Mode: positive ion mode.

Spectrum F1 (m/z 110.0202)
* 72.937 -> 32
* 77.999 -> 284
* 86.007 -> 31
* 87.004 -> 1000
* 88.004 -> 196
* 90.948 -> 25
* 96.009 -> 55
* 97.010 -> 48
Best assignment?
No confident match or formula. Elutes at 320 s.

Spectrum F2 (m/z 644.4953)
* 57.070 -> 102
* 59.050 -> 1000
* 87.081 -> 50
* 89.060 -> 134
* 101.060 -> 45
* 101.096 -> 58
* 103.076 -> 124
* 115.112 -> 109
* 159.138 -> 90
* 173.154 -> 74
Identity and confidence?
C32H70NO11+; most likely C32H66O11 as [M+NH4]+. No structure assigned. Elutes at 324 s.
Assigned peaks: 57.070 C4H9+; 59.050 C3H7O+; 87.081 C5H11O+; 89.060 C4H9O2+; 101.060 C5H9O2+; 101.096 C6H13O+; 103.076 C5H11O2+; 115.112 C7H15O+; 159.138 C9H19O2+; 173.154 C10H21O2+

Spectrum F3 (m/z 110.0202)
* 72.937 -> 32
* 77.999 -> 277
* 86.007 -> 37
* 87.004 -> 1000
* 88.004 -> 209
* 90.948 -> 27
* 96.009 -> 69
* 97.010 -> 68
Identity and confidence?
No confident match or formula. Elutes at 333 s.

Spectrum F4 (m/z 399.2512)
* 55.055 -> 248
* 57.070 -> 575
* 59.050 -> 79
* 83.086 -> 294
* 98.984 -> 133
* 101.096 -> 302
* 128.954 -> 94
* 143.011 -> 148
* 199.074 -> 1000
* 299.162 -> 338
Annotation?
[M+H]+ of C18H39O7P: Tri(butoxyethyl)phosphate, CCCCOCCOP(=O)(OCCOCCCC)OCCOCCCC. Elutes at 333 s.
Assigned peaks: 55.055 C4H7+; 57.070 C4H9+ (piece *CCCC); 59.050 C3H7O+; 83.086 C6H11+; 98.984 H4O4P+; 101.096 C6H13O+ (piece *CCOCCCC); 143.011 C2H8O5P+; 199.074 C6H16O5P+; 299.162 C12H28O6P+ (piece *OP(=O)(OCCOCCCC)OCCOCCCC)
Structure candidates for C18H39O7P [M+H]+, most likely first: Tri(butoxyethyl)phosphate, CCCCOCCOP(=O)(OCCOCCCC)OCCOCCCC, p=95%; other, p=5%

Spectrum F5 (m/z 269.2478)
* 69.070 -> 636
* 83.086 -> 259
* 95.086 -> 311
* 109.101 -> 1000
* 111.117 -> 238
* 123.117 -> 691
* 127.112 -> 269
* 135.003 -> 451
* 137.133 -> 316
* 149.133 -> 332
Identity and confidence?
C17H33O2+; most likely C17H32O2 as [M+H]+. No structure assigned. Elutes at 339 s.
Assigned peaks: 69.070 C5H9+; 83.086 C6H11+ (loss of C11H22O2); 95.086 C7H11+ (loss of C10H22O2); 109.101 C8H13+ (loss of C9H20O2); 111.117 C8H15+ (loss of C9H18O2); 123.117 C9H15+ (loss of C8H18O2); 127.112 C8H15O+ (loss of C9H18O); 137.133 C10H17+ (loss of C7H16O2)
Structure candidates for C17H32O2 [M+H]+, most likely first: CC(O)CC1C(C)(O)CCC2C(C)(C)CCCC21C, p=16%; other, p=84%

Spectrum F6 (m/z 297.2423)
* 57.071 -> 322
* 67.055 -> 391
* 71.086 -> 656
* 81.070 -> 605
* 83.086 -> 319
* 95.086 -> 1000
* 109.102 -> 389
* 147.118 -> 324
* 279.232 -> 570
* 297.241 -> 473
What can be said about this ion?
Ion formula C18H33O3+; adduct and structure open. Elutes at 343 s.
Assigned peaks: 57.071 C4H9+; 67.055 C5H7+; 71.086 C5H11+; 81.070 C6H9+; 83.086 C6H11+; 95.086 C7H11+; 109.102 C8H13+ (loss of C10H20O3); 147.118 C11H15+ (loss of C7H18O3); 279.232 C18H31O2+ (loss of H2O); 297.241 C18H33O3+ (precursor)

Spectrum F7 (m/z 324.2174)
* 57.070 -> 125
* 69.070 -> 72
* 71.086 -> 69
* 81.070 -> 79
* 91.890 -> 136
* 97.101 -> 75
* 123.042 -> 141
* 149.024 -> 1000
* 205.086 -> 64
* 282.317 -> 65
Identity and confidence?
C18H30NO4+; most likely C18H26O4 as [M+NH4]+. No structure assigned. Elutes at 345 s.
Assigned peaks: 57.070 C4H9+; 69.070 C5H9+; 71.086 C5H11+; 81.070 C6H9+; 97.101 C7H13+; 149.024 C8H5O3+ (loss of C10H25NO)

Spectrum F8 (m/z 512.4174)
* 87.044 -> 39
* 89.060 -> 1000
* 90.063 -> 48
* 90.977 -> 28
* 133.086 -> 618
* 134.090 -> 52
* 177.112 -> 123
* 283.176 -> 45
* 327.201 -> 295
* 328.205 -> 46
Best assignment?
C26H58NO8+; most likely C26H54O8 as [M+NH4]+. No structure assigned. Elutes at 351 s.
Assigned peaks: 89.060 C4H9O2+; 133.086 C6H13O3+; 177.112 C8H17O4+; 283.176 C12H27O7+; 327.201 C14H31O8+ (loss of C12H27N)
Structure candidates for C26H54O8 [M+NH4]+, most likely first: Dodecylheptaglycol, CCCCCCCCCCCCOCCOCCOCCOCCOCCOCCOCCO, p=30%; CCCCCCCCCCC(C)OCCOCCOCCOCCOCCOCCOCCO (in silico), p=5%; other, p=65%

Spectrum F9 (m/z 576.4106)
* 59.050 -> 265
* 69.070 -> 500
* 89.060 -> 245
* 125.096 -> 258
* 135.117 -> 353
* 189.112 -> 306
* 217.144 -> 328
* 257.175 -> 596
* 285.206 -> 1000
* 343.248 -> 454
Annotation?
C30H58NO9+; most likely C30H54O9 as [M+NH4]+. No structure assigned. Elutes at 353 s.
Assigned peaks: 59.050 C3H7O+; 69.070 C5H9+; 89.060 C4H9O2+; 125.096 C8H13O+; 135.117 C10H15+; 189.112 C9H17O4+; 217.144 C11H21O4+; 257.175 C14H25O4+; 285.206 C16H29O4+; 343.248 C19H35O5+

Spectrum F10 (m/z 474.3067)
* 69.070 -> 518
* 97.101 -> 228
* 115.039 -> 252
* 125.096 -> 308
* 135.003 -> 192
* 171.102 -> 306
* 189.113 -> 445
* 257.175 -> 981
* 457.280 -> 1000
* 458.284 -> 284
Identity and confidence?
C24H44NO8+; most likely C24H40O8 as [M+NH4]+. No structure assigned. Elutes at 355 s.
Assigned peaks: 69.070 C5H9+; 97.101 C7H13+; 115.039 C5H7O3+; 125.096 C8H13O+; 171.102 C9H15O3+; 189.113 C9H17O4+; 257.175 C14H25O4+; 457.280 C24H41O8+ (loss of NH3)

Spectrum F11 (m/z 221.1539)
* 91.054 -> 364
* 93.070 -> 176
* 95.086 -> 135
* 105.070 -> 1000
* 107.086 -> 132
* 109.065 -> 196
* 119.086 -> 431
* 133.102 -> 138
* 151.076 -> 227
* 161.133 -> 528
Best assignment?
Ion formula C14H21O2+; adduct and structure open. Elutes at 356 s.
Assigned peaks: 91.054 C7H7+ (loss of C7H14O2); 93.070 C7H9+ (loss of C7H12O2); 95.086 C7H11+ (loss of C7H10O2); 105.070 C8H9+ (loss of C6H12O2); 107.086 C8H11+ (loss of C6H10O2); 109.065 C7H9O+ (loss of C7H12O); 119.086 C9H11+ (loss of C5H10O2); 133.102 C10H13+ (loss of C4H8O2); 151.076 C9H11O2+ (loss of C5H10); 161.133 C12H17+ (loss of C2H4O2)

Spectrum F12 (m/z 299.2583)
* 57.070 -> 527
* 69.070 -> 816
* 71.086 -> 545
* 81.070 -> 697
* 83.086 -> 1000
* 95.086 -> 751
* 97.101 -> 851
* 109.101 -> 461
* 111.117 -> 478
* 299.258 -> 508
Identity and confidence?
Ion formula C18H35O3+; adduct and structure open. Elutes at 358 s.
Assigned peaks: 57.070 C4H9+; 69.070 C5H9+; 71.086 C5H11+; 81.070 C6H9+; 83.086 C6H11+; 95.086 C7H11+; 97.101 C7H13+; 109.101 C8H13+ (loss of C10H22O3); 111.117 C8H15+ (loss of C10H20O3); 299.258 C18H35O3+ (precursor)

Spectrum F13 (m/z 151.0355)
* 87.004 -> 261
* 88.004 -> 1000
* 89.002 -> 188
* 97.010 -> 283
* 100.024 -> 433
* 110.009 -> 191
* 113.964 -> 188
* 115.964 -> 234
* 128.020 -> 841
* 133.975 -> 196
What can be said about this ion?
No confident match or formula. Elutes at 362 s.

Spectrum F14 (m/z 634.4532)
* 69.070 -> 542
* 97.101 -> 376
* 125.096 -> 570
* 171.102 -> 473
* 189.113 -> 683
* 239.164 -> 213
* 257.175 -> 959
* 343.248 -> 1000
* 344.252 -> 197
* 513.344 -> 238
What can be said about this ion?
C33H64NO10+; most likely C33H60O10 as [M+NH4]+. No structure assigned. Elutes at 362 s.
Assigned peaks: 69.070 C5H9+; 97.101 C7H13+; 125.096 C8H13O+; 171.102 C9H15O3+; 189.113 C9H17O4+; 239.164 C14H23O3+; 257.175 C14H25O4+; 343.248 C19H35O5+

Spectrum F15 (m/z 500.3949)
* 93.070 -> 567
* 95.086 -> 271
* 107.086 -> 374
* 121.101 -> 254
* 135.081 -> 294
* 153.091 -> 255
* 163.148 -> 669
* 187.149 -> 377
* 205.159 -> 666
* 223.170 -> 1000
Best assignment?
C28H54NO6+; most likely C28H50O6 as [M+NH4]+. No structure assigned. Elutes at 363 s.
Assigned peaks: 93.070 C7H9+; 95.086 C7H11+; 107.086 C8H11+; 121.101 C9H13+; 135.081 C9H11O+; 153.091 C9H13O2+; 163.148 C12H19+; 187.149 C14H19+; 205.159 C14H21O+; 223.170 C14H23O2+

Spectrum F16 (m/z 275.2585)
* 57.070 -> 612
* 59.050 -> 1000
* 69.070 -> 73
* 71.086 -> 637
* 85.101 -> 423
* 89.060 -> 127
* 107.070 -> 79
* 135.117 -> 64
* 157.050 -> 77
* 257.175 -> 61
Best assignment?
C16H35O3+; most likely C16H34O3 as [M+H]+. No structure assigned. Elutes at 365 s.
Assigned peaks: 57.070 C4H9+; 59.050 C3H7O+; 69.070 C5H9+; 71.086 C5H11+; 85.101 C6H13+ (loss of C10H22O3); 107.070 C4H11O3+ (loss of C12H24); 135.117 C10H15+ (loss of C6H20O3)
Structure candidates for C16H34O3 [M+H]+, most likely first: 1-(1-decoxypropan-2-yloxy)propan-2-ol, CCCCCCCCCCOCC(C)OCC(C)O, p=11%; CC(C)CCCC(C)CCOCC(C)OCC(C)O (in silico), p=8%; other, p=81%

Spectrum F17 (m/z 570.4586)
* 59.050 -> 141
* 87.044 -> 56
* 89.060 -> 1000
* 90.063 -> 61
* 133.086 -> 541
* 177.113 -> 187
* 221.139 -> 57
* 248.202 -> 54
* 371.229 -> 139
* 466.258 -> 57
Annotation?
C29H64NO9+; most likely C29H60O9 as [M+NH4]+. No structure assigned. Elutes at 369 s.
Assigned peaks: 59.050 C3H7O+; 87.044 C4H7O2+; 89.060 C4H9O2+; 133.086 C6H13O3+; 177.113 C8H17O4+; 221.139 C10H21O5+; 248.202 C16H26NO+; 371.229 C16H35O9+ (loss of C13H29N)
Structure candidates for C29H60O9 [M+NH4]+, most likely first: CCCCCCCCCCCC(C)OCCOCCOCCOCCOCCOCCOCCOCCO, p=26%; CCCCCCCCCCCCCOCCOCCOCCOCCOCCOCCOCCOCCO, p=14%; CCCCCCCCCCC(CC)OCCOCCOCCOCCOCCOCCOCCOCCO (in silico), p=4%; CCCCCCC(CCCCCC)OCCOCCOCCOCCOCCOCCOCCOCCO (in silico), p=3%; other, p=53%

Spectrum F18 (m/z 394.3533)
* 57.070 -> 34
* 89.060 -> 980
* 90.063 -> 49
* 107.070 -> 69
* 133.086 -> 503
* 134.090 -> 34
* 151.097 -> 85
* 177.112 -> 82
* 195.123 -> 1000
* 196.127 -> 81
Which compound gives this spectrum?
C21H48NO5+; most likely C21H44O5 as [M+NH4]+. No structure assigned. Elutes at 374 s.
Assigned peaks: 107.070 C4H11O3+; 151.097 C6H15O4+; 195.123 C8H19O5+ (loss of C13H29N)
Structure candidates for C21H44O5 [M+NH4]+, most likely first: 2-[2-[2-(2-tridecoxyethoxy)ethoxy]ethoxy]ethanol, CCCCCCCCCCCCCOCCOCCOCCOCCO, p=13%; 2-[2-[2-(2-tridecan-7-yloxyethoxy)ethoxy]ethoxy]ethanol, CCCCCCC(CCCCCC)OCCOCCOCCOCCO, p=6%; CCCCCCCCCCCC(C)OCCOCCOCCOCCO (in silico), p=4%; other, p=77%

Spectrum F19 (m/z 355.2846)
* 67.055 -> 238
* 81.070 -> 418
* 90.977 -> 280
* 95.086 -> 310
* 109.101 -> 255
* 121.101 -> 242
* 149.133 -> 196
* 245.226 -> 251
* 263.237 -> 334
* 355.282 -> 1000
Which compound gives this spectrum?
Level 3: C21H38O4 | [M+H]+ | MG 18:2 or isomer. The chain is known only by its carbons and double bonds. Elutes at 374 s.
Assigned peaks: 81.070 C6H9+; 95.086 C7H11+; 109.101 C8H13+; 121.101 C9H13+; 149.133 C11H17+; 245.226 C18H29+ (loss of C3H10O4); 263.237 C18H31O+ (loss of C3H8O3); 355.282 C21H39O4+ (precursor)

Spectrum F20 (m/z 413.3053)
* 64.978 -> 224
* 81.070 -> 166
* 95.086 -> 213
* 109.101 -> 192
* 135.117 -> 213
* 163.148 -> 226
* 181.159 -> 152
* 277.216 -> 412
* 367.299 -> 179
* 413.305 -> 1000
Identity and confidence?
C27H41O3+; most likely C27H40O3 as [M+H]+. No structure assigned. Elutes at 375 s.
Assigned peaks: 81.070 C6H9+; 95.086 C7H11+; 109.101 C8H13+; 135.117 C10H15+; 163.148 C12H19+; 181.159 C12H21O+; 277.216 C18H29O2+ (loss of C9H12O); 413.305 C27H41O3+ (precursor)
Structure candidates for C27H40O3 [M+H]+, most likely first: CC(CCCC(C)C1CCC2C3C=CC4=CC(=O)CCC4(C)C3CCC12C)C(=O)O (in silico), p=15%; COC(=O)CCCCC(C)C1CCC2C3C=CC4=CC(=O)CCC4(C)C3CCC12C, p=4%; other, p=81%

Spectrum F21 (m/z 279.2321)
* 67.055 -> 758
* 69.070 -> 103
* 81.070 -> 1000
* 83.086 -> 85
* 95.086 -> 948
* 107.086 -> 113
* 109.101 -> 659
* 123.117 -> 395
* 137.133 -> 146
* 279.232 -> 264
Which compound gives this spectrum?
Ion formula C18H31O2+; adduct and structure open. Elutes at 377 s.
Assigned peaks: 67.055 C5H7+; 69.070 C5H9+; 81.070 C6H9+ (loss of C12H22O2); 83.086 C6H11+ (loss of C12H20O2); 95.086 C7H11+ (loss of C11H20O2); 107.086 C8H11+ (loss of C10H20O2); 109.101 C8H13+ (loss of C10H18O2); 123.117 C9H15+ (loss of C9H16O2); 137.133 C10H17+ (loss of C8H14O2); 279.232 C18H31O2+ (precursor)

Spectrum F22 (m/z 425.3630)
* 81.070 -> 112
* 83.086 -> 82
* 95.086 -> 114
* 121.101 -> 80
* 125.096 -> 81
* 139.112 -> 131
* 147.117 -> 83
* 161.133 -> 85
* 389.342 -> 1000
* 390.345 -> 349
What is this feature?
C26H49O4+; most likely C26H48O4 as [M+H]+. No structure assigned. Elutes at 379 s.
Assigned peaks: 81.070 C6H9+; 83.086 C6H11+; 95.086 C7H11+; 121.101 C9H13+; 125.096 C8H13O+; 139.112 C9H15O+; 147.117 C11H15+; 161.133 C12H17+; 389.342 C26H45O2+ (loss of 2 H2O)

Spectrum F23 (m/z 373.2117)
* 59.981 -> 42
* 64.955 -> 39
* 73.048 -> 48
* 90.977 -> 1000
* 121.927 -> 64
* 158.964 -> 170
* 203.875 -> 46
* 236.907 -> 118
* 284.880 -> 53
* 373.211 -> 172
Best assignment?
No annotation. Elutes at 389 s.

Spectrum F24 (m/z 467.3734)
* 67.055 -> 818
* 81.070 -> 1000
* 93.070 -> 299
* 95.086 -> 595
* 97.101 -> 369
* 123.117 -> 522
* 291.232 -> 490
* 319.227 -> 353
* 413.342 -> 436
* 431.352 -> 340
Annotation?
Ion formula C28H51O5+; adduct and structure open. Elutes at 394 s.
Assigned peaks: 67.055 C5H7+; 81.070 C6H9+; 93.070 C7H9+; 95.086 C7H11+; 97.101 C7H13+; 123.117 C9H15+; 291.232 C19H31O2+ (loss of C9H20O3); 413.342 C28H45O2+ (loss of 3 H2O); 431.352 C28H47O3+ (loss of 2 H2O)

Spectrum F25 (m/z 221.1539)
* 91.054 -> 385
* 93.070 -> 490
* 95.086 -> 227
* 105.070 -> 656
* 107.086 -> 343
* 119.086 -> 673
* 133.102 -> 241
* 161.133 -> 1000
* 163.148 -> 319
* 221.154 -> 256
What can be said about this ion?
Ion formula C14H21O2+; adduct and structure open. Elutes at 396 s.
Assigned peaks: 91.054 C7H7+ (loss of C7H14O2); 93.070 C7H9+ (loss of C7H12O2); 95.086 C7H11+ (loss of C7H10O2); 105.070 C8H9+ (loss of C6H12O2); 107.086 C8H11+ (loss of C6H10O2); 119.086 C9H11+ (loss of C5H10O2); 133.102 C10H13+ (loss of C4H8O2); 161.133 C12H17+ (loss of C2H4O2); 163.148 C12H19+ (loss of C2H2O2); 221.154 C14H21O2+ (precursor)

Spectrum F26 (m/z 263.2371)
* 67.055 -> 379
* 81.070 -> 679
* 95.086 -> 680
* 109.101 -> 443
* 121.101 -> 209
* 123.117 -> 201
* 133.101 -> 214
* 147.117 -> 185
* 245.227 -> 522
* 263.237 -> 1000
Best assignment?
Ion formula C18H31O+; adduct and structure open. Elutes at 397 s.
Assigned peaks: 67.055 C5H7+ (loss of C13H24O); 81.070 C6H9+ (loss of C12H22O); 95.086 C7H11+ (loss of C11H20O); 109.101 C8H13+ (loss of C10H18O); 121.101 C9H13+ (loss of C9H18O); 123.117 C9H15+ (loss of C9H16O); 133.101 C10H13+ (loss of C8H18O); 147.117 C11H15+ (loss of C7H16O); 245.227 C18H29+ (loss of H2O); 263.237 C18H31O+ (precursor)

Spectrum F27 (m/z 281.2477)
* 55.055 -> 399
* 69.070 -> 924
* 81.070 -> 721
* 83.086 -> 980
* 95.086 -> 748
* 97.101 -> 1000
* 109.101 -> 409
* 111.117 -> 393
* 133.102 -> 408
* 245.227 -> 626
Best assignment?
Ion formula C18H33O2+; adduct and structure open. Elutes at 399 s.
Assigned peaks: 55.055 C4H7+; 69.070 C5H9+; 81.070 C6H9+; 83.086 C6H11+ (loss of C12H22O2); 95.086 C7H11+ (loss of C11H22O2); 97.101 C7H13+ (loss of C11H20O2); 109.101 C8H13+ (loss of C10H20O2); 111.117 C8H15+ (loss of C10H18O2); 133.102 C10H13+ (loss of C8H20O2); 245.227 C18H29+ (loss of 2 H2O)

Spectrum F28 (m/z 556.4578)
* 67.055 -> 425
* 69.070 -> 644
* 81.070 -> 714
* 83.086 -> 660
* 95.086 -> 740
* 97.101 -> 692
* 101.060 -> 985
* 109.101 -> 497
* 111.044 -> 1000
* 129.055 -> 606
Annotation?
C32H62NO6+; most likely C32H58O6 as [M+NH4]+. No structure assigned. Elutes at 413 s.
Assigned peaks: 67.055 C5H7+; 69.070 C5H9+; 81.070 C6H9+; 83.086 C6H11+; 95.086 C7H11+; 97.101 C7H13+; 101.060 C5H9O2+; 109.101 C8H13+; 111.044 C6H7O2+; 129.055 C6H9O3+

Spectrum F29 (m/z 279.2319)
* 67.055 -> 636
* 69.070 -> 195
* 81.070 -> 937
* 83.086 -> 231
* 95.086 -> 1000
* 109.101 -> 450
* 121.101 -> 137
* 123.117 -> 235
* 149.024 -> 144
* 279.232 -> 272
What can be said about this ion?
Ion formula C18H31O2+; adduct and structure open. Elutes at 414 s.
Assigned peaks: 67.055 C5H7+; 69.070 C5H9+; 81.070 C6H9+ (loss of C12H22O2); 83.086 C6H11+ (loss of C12H20O2); 95.086 C7H11+ (loss of C11H20O2); 109.101 C8H13+ (loss of C10H18O2); 121.101 C9H13+ (loss of C9H18O2); 123.117 C9H15+ (loss of C9H16O2); 279.232 C18H31O2+ (precursor)

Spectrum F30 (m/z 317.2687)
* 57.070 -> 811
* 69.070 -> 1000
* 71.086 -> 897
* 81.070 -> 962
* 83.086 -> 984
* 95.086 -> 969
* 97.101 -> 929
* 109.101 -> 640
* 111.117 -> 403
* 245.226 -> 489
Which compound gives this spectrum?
Tentative: 9,10-Dihydroxystearic acid (C18H36O4, [M+H]+), CCCCCCCCC(O)C(O)CCCCCCCC(=O)O, or a close isomer. Shorthand FA 18:0;O2. The spectrum does not place double bonds or branches. Elutes at 418 s.
Assigned peaks: 57.070 C4H9+; 69.070 C5H9+; 71.086 C5H11+; 81.070 C6H9+; 83.086 C6H11+; 95.086 C7H11+; 97.101 C7H13+; 109.101 C8H13+

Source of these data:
Organism or sample type: Homo sapiens
MS platform: Q Exactive
Study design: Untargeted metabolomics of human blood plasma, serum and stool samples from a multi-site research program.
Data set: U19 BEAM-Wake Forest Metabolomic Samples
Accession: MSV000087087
